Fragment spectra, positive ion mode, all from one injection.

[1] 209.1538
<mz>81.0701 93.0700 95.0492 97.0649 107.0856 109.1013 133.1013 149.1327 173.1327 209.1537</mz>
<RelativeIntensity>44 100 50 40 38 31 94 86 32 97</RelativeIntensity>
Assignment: The ion is C13H21O2+. Elutes at 400 s.
Peaks: 81.0701: C6H9+; 93.0700: C7H9+; 95.0492: C6H7O+; 97.0649: C6H9O+; 107.0856: C8H11+; 109.1013: C8H13+; 149.1327: C11H17+ (loss of C2H4O2); 173.1327: C13H17+ (loss of 2 H2O); 209.1537: C13H21O2+ (precursor)

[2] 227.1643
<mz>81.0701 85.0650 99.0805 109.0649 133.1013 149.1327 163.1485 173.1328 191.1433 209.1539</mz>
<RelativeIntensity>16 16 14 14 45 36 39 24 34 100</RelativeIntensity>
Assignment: The ion is C13H23O3+. Elutes at 459 s.
Peaks: 81.0701: C6H9+; 85.0650: C5H9O+; 99.0805: C6H11O+; 109.0649: C7H9O+; 149.1327: C11H17+ (loss of C2H6O3); 163.1485: C12H19+ (loss of CH2O2 + H2O); 173.1328: C13H17+ (loss of 3 H2O); 191.1433: C13H19O+ (loss of 2 H2O); 209.1539: C13H21O2+ (loss of H2O)

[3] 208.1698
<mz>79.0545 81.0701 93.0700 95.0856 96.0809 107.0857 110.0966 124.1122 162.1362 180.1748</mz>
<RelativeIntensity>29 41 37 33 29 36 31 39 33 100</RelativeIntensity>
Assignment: Tentative composition C13H22NO+. Elutes at 433 s.
Peaks: 79.0545: C6H7+; 81.0701: C6H9+; 93.0700: C7H9+; 95.0856: C7H11+; 96.0809: C6H10N+; 107.0857: C8H11+; 110.0966: C7H12N+ (loss of C6H10O); 124.1122: C8H14N+ (loss of C5H8O); 180.1748: C12H22N+ (loss of CO)

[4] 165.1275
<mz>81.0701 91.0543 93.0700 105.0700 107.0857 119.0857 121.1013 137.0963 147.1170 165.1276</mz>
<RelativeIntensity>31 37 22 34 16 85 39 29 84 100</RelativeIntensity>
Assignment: The ion is C11H17O+. Possibly formed in the source. Elutes at 409 s.
Peaks: 81.0701: C6H9+ (loss of C5H8O); 91.0543: C7H7+ (loss of C4H10O); 93.0700: C7H9+ (loss of C4H8O); 105.0700: C8H9+ (loss of C3H8O); 107.0857: C8H11+ (loss of C3H6O); 119.0857: C9H11+ (loss of C2H6O); 137.0963: C9H13O+ (loss of C2H4); 147.1170: C11H15+ (loss of H2O); 165.1276: C11H17O+ (precursor)

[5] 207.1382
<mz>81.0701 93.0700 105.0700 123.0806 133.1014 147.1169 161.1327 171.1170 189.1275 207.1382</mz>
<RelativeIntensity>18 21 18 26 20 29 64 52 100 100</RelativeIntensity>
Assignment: The ion is C13H19O2+. Elutes at 424 s.
Peaks: 81.0701: C6H9+; 93.0700: C7H9+; 105.0700: C8H9+; 123.0806: C8H11O+ (loss of C5H8O); 147.1169: C11H15+ (loss of C2H4O2); 161.1327: C12H17+ (loss of CH2O2); 171.1170: C13H15+ (loss of 2 H2O); 189.1275: C13H17O+ (loss of H2O); 207.1382: C13H19O2+ (precursor)

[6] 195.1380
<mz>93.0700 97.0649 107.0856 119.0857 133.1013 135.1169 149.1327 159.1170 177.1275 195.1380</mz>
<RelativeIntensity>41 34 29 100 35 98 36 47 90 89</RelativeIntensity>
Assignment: The ion is C12H19O2+. Elutes at 389 s.
Peaks: 93.0700: C7H9+; 97.0649: C6H9O+ (loss of C6H10O); 107.0856: C8H11+ (loss of C4H8O2); 119.0857: C9H11+ (loss of C3H8O2); 135.1169: C10H15+ (loss of C2H4O2); 149.1327: C11H17+ (loss of CH2O2); 159.1170: C12H15+ (loss of 2 H2O); 177.1275: C12H17O+ (loss of H2O); 195.1380: C12H19O2+ (precursor)

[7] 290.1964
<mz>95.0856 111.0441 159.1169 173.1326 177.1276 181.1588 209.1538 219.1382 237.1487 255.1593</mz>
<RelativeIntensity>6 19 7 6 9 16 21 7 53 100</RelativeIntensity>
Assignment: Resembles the [M+NH4]+ spectrum of 4-Oxododecanedioic acid (O=C(O)CCCCCCCC(=O)CCC(=O)O, m/z 262.1649); the precursor differs by +C2H4. Likely C14H24O5, observed as [M+NH4]+. The link is tentative. Elutes at 437 s.
Peaks: 95.0856: C7H11+; 111.0441: C6H7O2+; 173.1326: C13H17+; 177.1276: C12H17O+; 181.1588: C12H21O+; 209.1538: C13H21O2+ (loss of CH7NO3); 219.1382: C14H19O2+ (loss of H9NO3); 237.1487: C14H21O3+ (loss of 2 H2O + NH3); 255.1593: C14H23O4+ (loss of H2O + NH3)

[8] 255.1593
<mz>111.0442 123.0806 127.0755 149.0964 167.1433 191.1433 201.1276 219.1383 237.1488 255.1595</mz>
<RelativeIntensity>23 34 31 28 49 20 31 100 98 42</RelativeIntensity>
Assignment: Ion C14H23O4+, likely [M+H]+ of C14H22O4; structure open. Elutes at 412 s.
Peaks: 111.0442: C6H7O2+; 123.0806: C8H11O+; 127.0755: C7H11O2+; 149.0964: C10H13O+; 167.1433: C11H19O+ (loss of C3H4O3); 191.1433: C13H19O+ (loss of CH2O2 + H2O); 201.1276: C14H17O+ (loss of 3 H2O); 219.1383: C14H19O2+ (loss of 2 H2O); 237.1488: C14H21O3+ (loss of H2O); 255.1595: C14H23O4+ (precursor)

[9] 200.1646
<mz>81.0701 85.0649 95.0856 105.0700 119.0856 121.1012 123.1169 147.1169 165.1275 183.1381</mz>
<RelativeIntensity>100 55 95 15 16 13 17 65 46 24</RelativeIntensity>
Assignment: The ion is C11H22NO2+. Elutes at 451 s.
Peaks: 81.0701: C6H9+; 85.0649: C5H9O+; 95.0856: C7H11+; 105.0700: C8H9+ (loss of C3H13NO2); 119.0856: C9H11+ (loss of C2H11NO2); 123.1169: C9H15+ (loss of C2H7NO2); 147.1169: C11H15+ (loss of 2 H2O + NH3); 165.1275: C11H17O+ (loss of H2O + NH3); 183.1381: C11H19O2+ (loss of NH3)

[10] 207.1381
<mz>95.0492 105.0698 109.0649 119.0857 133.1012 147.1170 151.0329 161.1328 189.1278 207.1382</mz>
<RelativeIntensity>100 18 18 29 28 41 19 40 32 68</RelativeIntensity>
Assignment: The ion is C13H19O2+. Elutes at 393 s.
Peaks: 95.0492: C6H7O+; 105.0698: C8H9+; 109.0649: C7H9O+ (loss of C6H10O); 119.0857: C9H11+ (loss of C4H8O2); 147.1170: C11H15+ (loss of C2H4O2); 161.1328: C12H17+ (loss of CH2O2); 189.1278: C13H17O+ (loss of H2O); 207.1382: C13H19O2+ (precursor)

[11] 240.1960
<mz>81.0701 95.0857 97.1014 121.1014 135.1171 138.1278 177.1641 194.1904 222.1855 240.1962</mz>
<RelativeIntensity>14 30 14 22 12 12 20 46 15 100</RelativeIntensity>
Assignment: The ion is C14H26NO2+. Elutes at 404 s.
Peaks: 81.0701: C6H9+; 95.0857: C7H11+; 97.1014: C7H13+; 135.1171: C10H15+; 138.1278: C9H16N+; 177.1641: C13H21+ (loss of CH5NO2); 194.1904: C13H24N+ (loss of CH2O2); 222.1855: C14H24NO+ (loss of H2O); 240.1962: C14H26NO2+ (precursor)

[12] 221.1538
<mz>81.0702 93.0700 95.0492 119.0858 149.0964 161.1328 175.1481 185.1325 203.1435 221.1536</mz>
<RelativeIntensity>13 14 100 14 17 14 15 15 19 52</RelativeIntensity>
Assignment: The ion is C14H21O2+. Elutes at 444 s.
Peaks: 81.0702: C6H9+; 93.0700: C7H9+; 95.0492: C6H7O+; 119.0858: C9H11+; 149.0964: C10H13O+ (loss of C4H8O); 161.1328: C12H17+ (loss of C2H4O2); 175.1481: C13H19+ (loss of CH2O2); 185.1325: C14H17+ (loss of 2 H2O); 203.1435: C14H19O+ (loss of H2O); 221.1536: C14H21O2+ (precursor)

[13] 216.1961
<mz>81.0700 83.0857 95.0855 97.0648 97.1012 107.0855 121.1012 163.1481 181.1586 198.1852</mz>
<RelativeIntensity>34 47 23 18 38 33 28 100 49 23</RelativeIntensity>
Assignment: The ion is C12H26NO2+. Elutes at 394 s.
Peaks: 81.0700: C6H9+; 83.0857: C6H11+; 95.0855: C7H11+; 97.0648: C6H9O+; 97.1012: C7H13+; 107.0855: C8H11+; 163.1481: C12H19+ (loss of 2 H2O + NH3); 181.1586: C12H21O+ (loss of H2O + NH3); 198.1852: C12H24NO+ (loss of H2O)

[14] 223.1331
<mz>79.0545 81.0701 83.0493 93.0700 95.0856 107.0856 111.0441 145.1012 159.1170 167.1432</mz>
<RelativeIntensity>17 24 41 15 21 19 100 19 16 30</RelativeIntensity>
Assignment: The ion is C13H19O3+. Elutes at 391 s.
Peaks: 79.0545: C6H7+; 81.0701: C6H9+; 83.0493: C5H7O+; 93.0700: C7H9+; 95.0856: C7H11+; 107.0856: C8H11+; 111.0441: C6H7O2+; 145.1012: C11H13+ (loss of C2H6O3); 159.1170: C12H15+ (loss of CH2O2 + H2O); 167.1432: C11H19O+ (loss of C2O2)

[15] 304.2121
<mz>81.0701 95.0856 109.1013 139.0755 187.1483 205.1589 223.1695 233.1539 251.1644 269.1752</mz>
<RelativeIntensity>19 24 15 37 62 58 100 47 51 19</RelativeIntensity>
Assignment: Ion C15H30NO5+, likely [M+NH4]+ of C15H26O5; structure open. Elutes at 428 s.
Peaks: 81.0701: C6H9+; 95.0856: C7H11+; 109.1013: C8H13+; 139.0755: C8H11O2+; 187.1483: C14H19+; 205.1589: C14H21O+ (loss of CH9NO4); 223.1695: C14H23O2+ (loss of CH7NO3); 233.1539: C15H21O2+ (loss of H9NO3); 251.1644: C15H23O3+ (loss of 2 H2O + NH3); 269.1752: C15H25O4+ (loss of H2O + NH3)

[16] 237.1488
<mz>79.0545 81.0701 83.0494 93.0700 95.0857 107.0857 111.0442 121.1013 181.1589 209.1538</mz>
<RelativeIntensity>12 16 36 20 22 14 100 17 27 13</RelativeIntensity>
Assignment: The ion is C14H21O3+. Elutes at 437 s.
Peaks: 79.0545: C6H7+; 81.0701: C6H9+; 83.0494: C5H7O+; 93.0700: C7H9+; 95.0857: C7H11+; 107.0857: C8H11+; 111.0442: C6H7O2+; 181.1589: C12H21O+ (loss of C2O2); 209.1538: C13H21O2+ (loss of CO)

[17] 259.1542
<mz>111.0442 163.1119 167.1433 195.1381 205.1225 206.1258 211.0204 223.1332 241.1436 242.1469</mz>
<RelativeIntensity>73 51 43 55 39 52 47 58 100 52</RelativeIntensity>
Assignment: Ion C13H23O5+, likely [M+H]+ of C13H22O5; structure open. Elutes at 392 s.
Peaks: 111.0442: C6H7O2+; 163.1119: C11H15O+ (loss of C2H8O4); 167.1433: C11H19O+ (loss of C2H4O4); 195.1381: C12H19O2+ (loss of CH2O2 + H2O); 205.1225: C13H17O2+ (loss of 3 H2O); 223.1332: C13H19O3+ (loss of 2 H2O); 241.1436: C13H21O4+ (loss of H2O)
Possible structures for C13H22O5 [M+H]+ (probability): O=C(O)CCCCCCCCC(=O)CCC(=O)O (in silico): 0.12; 6-oxotridecanedioic acid, O=C(O)CCCCCCC(=O)CCCCC(=O)O: 0.09; 2-oxotridecanedioic acid, O=C(O)CCCCCCCCCCC(=O)C(=O)O: 0.05; not listed: 0.74

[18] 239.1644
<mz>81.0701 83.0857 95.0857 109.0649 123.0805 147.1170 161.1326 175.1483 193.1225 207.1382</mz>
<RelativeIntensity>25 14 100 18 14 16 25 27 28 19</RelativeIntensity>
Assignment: The ion is C14H23O3+. Elutes at 400 s.
Peaks: 81.0701: C6H9+; 83.0857: C6H11+; 95.0857: C7H11+; 109.0649: C7H9O+; 123.0805: C8H11O+; 147.1170: C11H15+ (loss of C3H8O3); 161.1326: C12H17+ (loss of C2H6O3); 175.1483: C13H19+ (loss of CH2O2 + H2O); 193.1225: C12H17O2+ (loss of C2H6O); 207.1382: C13H19O2+ (loss of CH4O)

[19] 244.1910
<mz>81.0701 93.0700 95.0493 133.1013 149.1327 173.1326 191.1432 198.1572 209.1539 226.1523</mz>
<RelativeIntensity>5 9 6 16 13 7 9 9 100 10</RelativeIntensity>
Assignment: Ion C13H26NO3+, likely [M+NH4]+ of C13H22O3; structure open. Elutes at 402 s.
Peaks: 81.0701: C6H9+; 93.0700: C7H9+; 95.0493: C6H7O+; 149.1327: C11H17+ (loss of C2H9NO3); 173.1326: C13H17+ (loss of H9NO3); 191.1432: C13H19O+ (loss of 2 H2O + NH3); 209.1539: C13H21O2+ (loss of H2O + NH3)
Possible structures for C13H22O3 [M+NH4]+ (probability): tridecane-2,5,12-trione, CC(=O)CCCCCCC(=O)CCC(C)=O: 0.11; not listed: 0.89

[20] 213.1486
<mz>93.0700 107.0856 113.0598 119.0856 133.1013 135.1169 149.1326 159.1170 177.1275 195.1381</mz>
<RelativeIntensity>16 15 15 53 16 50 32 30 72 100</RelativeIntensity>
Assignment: Ion C12H21O3+, likely [M+H]+ of C12H20O3; structure open. Elutes at 391 s.
Peaks: 93.0700: C7H9+; 107.0856: C8H11+; 113.0598: C6H9O2+; 119.0856: C9H11+ (loss of C3H10O3); 135.1169: C10H15+ (loss of C2H6O3); 149.1326: C11H17+ (loss of CH2O2 + H2O); 159.1170: C12H15+ (loss of 3 H2O); 177.1275: C12H17O+ (loss of 2 H2O); 195.1381: C12H19O2+ (loss of H2O)

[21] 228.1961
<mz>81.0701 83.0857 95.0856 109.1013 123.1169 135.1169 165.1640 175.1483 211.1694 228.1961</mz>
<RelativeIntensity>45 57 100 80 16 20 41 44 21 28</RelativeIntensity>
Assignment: The ion is C13H26NO2+. Elutes at 449 s.
Peaks: 81.0701: C6H9+; 83.0857: C6H11+; 95.0856: C7H11+; 109.1013: C8H13+; 123.1169: C9H15+; 135.1169: C10H15+ (loss of C3H11NO2); 165.1640: C12H21+ (loss of CH5NO2); 175.1483: C13H19+ (loss of 2 H2O + NH3); 211.1694: C13H23O2+ (loss of NH3); 228.1961: C13H26NO2+ (precursor)

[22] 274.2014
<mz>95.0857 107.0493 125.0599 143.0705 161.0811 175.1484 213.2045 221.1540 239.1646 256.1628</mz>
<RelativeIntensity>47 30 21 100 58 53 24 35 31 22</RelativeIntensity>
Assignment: Ion C14H28NO4+, likely [M+NH4]+ of C14H24O4; structure open. Elutes at 412 s.
Peaks: 95.0857: C7H11+; 107.0493: C7H7O+; 125.0599: C7H9O2+; 143.0705: C7H11O3+; 161.0811: C7H13O4+; 175.1484: C13H19+ (loss of CH9NO4); 221.1540: C14H21O2+ (loss of 2 H2O + NH3); 239.1646: C14H23O3+ (loss of H2O + NH3)

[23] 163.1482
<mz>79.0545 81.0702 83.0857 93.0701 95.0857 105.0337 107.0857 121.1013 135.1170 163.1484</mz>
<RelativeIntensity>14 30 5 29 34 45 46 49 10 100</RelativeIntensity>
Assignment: The ion is C12H19+. Elutes at 433 s.
Peaks: 79.0545: C6H7+ (loss of C6H12); 81.0702: C6H9+ (loss of C6H10); 83.0857: C6H11+ (loss of C6H8); 93.0701: C7H9+ (loss of C5H10); 95.0857: C7H11+ (loss of C5H8); 107.0857: C8H11+ (loss of C4H8); 135.1170: C10H15+ (loss of C2H4); 163.1484: C12H19+ (precursor)

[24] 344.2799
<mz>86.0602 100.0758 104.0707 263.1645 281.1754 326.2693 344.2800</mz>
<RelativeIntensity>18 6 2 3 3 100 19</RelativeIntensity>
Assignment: The ion is C19H38NO4+. Elutes at 415 s.
Peaks: 86.0602: C4H8NO+; 100.0758: C5H10NO+; 326.2693: C19H36NO3+ (loss of H2O); 344.2800: C19H38NO4+ (precursor)

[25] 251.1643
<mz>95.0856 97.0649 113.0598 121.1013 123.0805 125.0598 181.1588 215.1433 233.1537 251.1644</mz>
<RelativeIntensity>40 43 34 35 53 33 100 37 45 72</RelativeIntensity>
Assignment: The ion is C15H23O3+. Elutes at 456 s.
Peaks: 95.0856: C7H11+; 97.0649: C6H9O+; 113.0598: C6H9O2+; 123.0805: C8H11O+; 125.0598: C7H9O2+; 181.1588: C12H21O+ (loss of C3H2O2); 215.1433: C15H19O+ (loss of 2 H2O); 233.1537: C15H21O2+ (loss of H2O); 251.1644: C15H23O3+ (precursor)

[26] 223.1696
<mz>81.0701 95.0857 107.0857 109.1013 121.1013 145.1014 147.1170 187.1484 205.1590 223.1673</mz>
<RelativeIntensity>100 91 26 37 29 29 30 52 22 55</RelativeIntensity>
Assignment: The ion is C14H23O2+. Elutes at 431 s.
Peaks: 81.0701: C6H9+; 95.0857: C7H11+; 107.0857: C8H11+; 109.1013: C8H13+; 145.1014: C11H13+ (loss of C3H10O2); 147.1170: C11H15+ (loss of C3H8O2); 187.1484: C14H19+ (loss of 2 H2O); 205.1590: C14H21O+ (loss of H2O); 223.1673: C14H23O2+ (precursor)

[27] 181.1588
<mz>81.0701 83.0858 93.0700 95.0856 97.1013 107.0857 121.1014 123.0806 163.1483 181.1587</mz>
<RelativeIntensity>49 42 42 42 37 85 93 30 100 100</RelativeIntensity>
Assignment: The ion is C12H21O+. Elutes at 398 s.
Peaks: 81.0701: C6H9+; 83.0858: C6H11+ (loss of C6H10O); 93.0700: C7H9+ (loss of C5H12O); 95.0856: C7H11+ (loss of C5H10O); 97.1013: C7H13+ (loss of C5H8O); 107.0857: C8H11+ (loss of C4H10O); 123.0806: C8H11O+ (loss of C4H10); 163.1483: C12H19+ (loss of H2O); 181.1587: C12H21O+ (precursor)

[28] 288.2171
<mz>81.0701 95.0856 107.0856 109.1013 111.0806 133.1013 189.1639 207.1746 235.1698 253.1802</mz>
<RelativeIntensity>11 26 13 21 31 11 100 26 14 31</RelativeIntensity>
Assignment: Ion C15H30NO4+, likely [M+NH4]+ of C15H26O4; structure open. Elutes at 457 s.
Peaks: 81.0701: C6H9+; 95.0856: C7H11+; 107.0856: C8H11+; 109.1013: C8H13+; 111.0806: C7H11O+; 189.1639: C14H21+ (loss of CH9NO4); 207.1746: C14H23O+ (loss of CH7NO3); 235.1698: C15H23O2+ (loss of 2 H2O + NH3); 253.1802: C15H25O3+ (loss of H2O + NH3)

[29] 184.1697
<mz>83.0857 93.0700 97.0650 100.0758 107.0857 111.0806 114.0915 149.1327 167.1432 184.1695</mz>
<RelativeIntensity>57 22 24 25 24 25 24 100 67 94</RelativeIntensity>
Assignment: The ion is C11H22NO+. Elutes at 387 s.
Peaks: 83.0857: C6H11+; 93.0700: C7H9+ (loss of C4H13NO); 97.0650: C6H9O+ (loss of C5H13N); 100.0758: C5H10NO+ (loss of C6H12); 107.0857: C8H11+ (loss of C3H11NO); 111.0806: C7H11O+ (loss of C4H11N); 114.0915: C6H12NO+ (loss of C5H10); 149.1327: C11H17+ (loss of H2O + NH3); 167.1432: C11H19O+ (loss of NH3); 184.1695: C11H22NO+ (precursor)
Possible structures for C11H23NO2 [M+H-H2O]+ (probability): 3-hydroxyundecanamide, CCCCCCCCC(O)CC(N)=O: 0.05; not listed: 0.95

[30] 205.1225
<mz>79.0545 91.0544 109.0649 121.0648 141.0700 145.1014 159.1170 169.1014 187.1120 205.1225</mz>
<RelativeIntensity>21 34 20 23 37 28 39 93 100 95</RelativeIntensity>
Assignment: The ion is C13H17O2+. Elutes at 399 s.
Peaks: 79.0545: C6H7+; 91.0544: C7H7+; 109.0649: C7H9O+ (loss of C6H8O); 121.0648: C8H9O+ (loss of C5H8O); 141.0700: C11H9+ (loss of C2H8O2); 145.1014: C11H13+ (loss of C2H4O2); 159.1170: C12H15+ (loss of CH2O2); 169.1014: C13H13+ (loss of 2 H2O); 187.1120: C13H15O+ (loss of H2O); 205.1225: C13H17O2+ (precursor)

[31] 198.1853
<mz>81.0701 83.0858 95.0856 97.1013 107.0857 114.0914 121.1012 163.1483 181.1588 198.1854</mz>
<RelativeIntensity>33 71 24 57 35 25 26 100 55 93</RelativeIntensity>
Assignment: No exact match. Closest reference: 3-hydroxylauric acid, CCCCCCCCCC(O)CC(=O)O ([M+H-H2O]+ 199.1693), shifted by -0.9840 (+HN -O). Ion formula C12H24NO+. Most simply O replaced by NH (such as acid to amide), position undetermined. Elutes at 397 s.
Peaks: 81.0701: C6H9+; 83.0858: C6H11+; 95.0856: C7H11+; 97.1013: C7H13+; 107.0857: C8H11+ (loss of C4H13NO); 114.0914: C6H12NO+ (loss of C6H12); 163.1483: C12H19+ (loss of H2O + NH3); 181.1588: C12H21O+ (loss of NH3); 198.1854: C12H24NO+ (precursor)

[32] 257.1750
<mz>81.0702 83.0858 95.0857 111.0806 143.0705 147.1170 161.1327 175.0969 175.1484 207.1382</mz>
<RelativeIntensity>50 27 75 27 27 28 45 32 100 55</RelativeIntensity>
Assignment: The ion is C14H25O4+. Elutes at 400 s.
Peaks: 81.0702: C6H9+; 83.0858: C6H11+; 95.0857: C7H11+; 111.0806: C7H11O+; 143.0705: C7H11O3+; 147.1170: C11H15+; 161.1327: C12H17+ (loss of C2H8O4); 175.0969: C8H15O4+ (loss of C6H10); 175.1484: C13H19+ (loss of CH6O4); 207.1382: C13H19O2+ (loss of CH6O2)

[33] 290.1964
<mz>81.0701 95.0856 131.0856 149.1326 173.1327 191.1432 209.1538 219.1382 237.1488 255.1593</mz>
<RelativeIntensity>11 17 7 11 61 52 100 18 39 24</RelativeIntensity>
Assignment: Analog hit: 4-Oxododecanedioic acid | O=C(O)CCCCCCCC(=O)CCC(=O)O | [M+NH4]+ | delta +28.0313 | +C2H4. Formula C14H24O5, [M+NH4]+. The link is tentative. Elutes at 396 s.
Peaks: 95.0856: C7H11+; 149.1326: C11H17+; 173.1327: C13H17+; 191.1432: C13H19O+ (loss of CH9NO4); 209.1538: C13H21O2+ (loss of CH7NO3); 219.1382: C14H19O2+ (loss of H9NO3); 237.1488: C14H21O3+ (loss of 2 H2O + NH3); 255.1593: C14H23O4+ (loss of H2O + NH3)

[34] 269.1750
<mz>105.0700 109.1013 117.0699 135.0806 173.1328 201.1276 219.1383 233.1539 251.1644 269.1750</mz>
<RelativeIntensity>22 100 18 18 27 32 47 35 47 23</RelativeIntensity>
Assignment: The ion is C15H25O4+. Elutes at 419 s.
Peaks: 105.0700: C8H9+; 109.1013: C8H13+; 117.0699: C9H9+; 135.0806: C9H11O+; 173.1328: C13H17+ (loss of C2H8O4); 201.1276: C14H17O+ (loss of CH8O3); 219.1383: C14H19O2+ (loss of CH6O2); 233.1539: C15H21O2+ (loss of 2 H2O); 251.1644: C15H23O3+ (loss of H2O); 269.1750: C15H25O4+ (precursor)

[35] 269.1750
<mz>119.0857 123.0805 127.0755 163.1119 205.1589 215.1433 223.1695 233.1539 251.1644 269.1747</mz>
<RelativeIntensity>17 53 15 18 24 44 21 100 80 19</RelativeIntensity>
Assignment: The ion is C15H25O4+. Elutes at 458 s.
Peaks: 119.0857: C9H11+; 123.0805: C8H11O+; 127.0755: C7H11O2+; 163.1119: C11H15O+; 205.1589: C14H21O+ (loss of CH2O2 + H2O); 215.1433: C15H19O+ (loss of 3 H2O); 223.1695: C14H23O2+ (loss of CH2O2); 233.1539: C15H21O2+ (loss of 2 H2O); 251.1644: C15H23O3+ (loss of H2O); 269.1747: C15H25O4+ (precursor)

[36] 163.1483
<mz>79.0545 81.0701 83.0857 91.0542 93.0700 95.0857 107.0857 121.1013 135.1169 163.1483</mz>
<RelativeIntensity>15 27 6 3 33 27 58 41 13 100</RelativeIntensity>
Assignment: The ion is C12H19+. May be an in-source fragment of scan 31. Elutes at 396 s.
Peaks: 79.0545: C6H7+ (loss of C6H12); 81.0701: C6H9+ (loss of C6H10); 83.0857: C6H11+ (loss of C6H8); 91.0542: C7H7+ (loss of C5H12); 93.0700: C7H9+ (loss of C5H10); 95.0857: C7H11+ (loss of C5H8); 107.0857: C8H11+ (loss of C4H8); 135.1169: C10H15+ (loss of C2H4); 163.1483: C12H19+ (precursor)

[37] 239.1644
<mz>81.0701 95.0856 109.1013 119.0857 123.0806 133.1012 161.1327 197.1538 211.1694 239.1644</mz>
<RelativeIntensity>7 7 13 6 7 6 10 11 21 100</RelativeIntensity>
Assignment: The ion is C14H23O3+. Elutes at 427 s.
Peaks: 81.0701: C6H9+; 95.0856: C7H11+; 109.1013: C8H13+; 119.0857: C9H11+; 123.0806: C8H11O+; 161.1327: C12H17+ (loss of C2H6O3); 197.1538: C12H21O2+ (loss of C2H2O); 211.1694: C13H23O2+ (loss of CO); 239.1644: C14H23O3+ (precursor)

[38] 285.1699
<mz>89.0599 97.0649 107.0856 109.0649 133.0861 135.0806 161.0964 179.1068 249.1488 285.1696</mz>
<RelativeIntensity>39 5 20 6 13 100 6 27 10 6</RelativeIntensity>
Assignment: The ion is C15H25O5+. Elutes at 418 s.
Peaks: 89.0599: C4H9O2+; 97.0649: C6H9O+; 107.0856: C8H11+; 109.0649: C7H9O+; 135.0806: C9H11O+; 179.1068: C11H15O2+; 249.1488: C15H21O3+ (loss of 2 H2O); 285.1696: C15H25O5+ (precursor)

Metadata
Source given for the study: Ocean Environmental Samples
Instrument: Q Exactive
Sample: method: Q Exactive LC-MS
Dataset: 220420 PlumesBlooms EnvMetabOrbi
Accession: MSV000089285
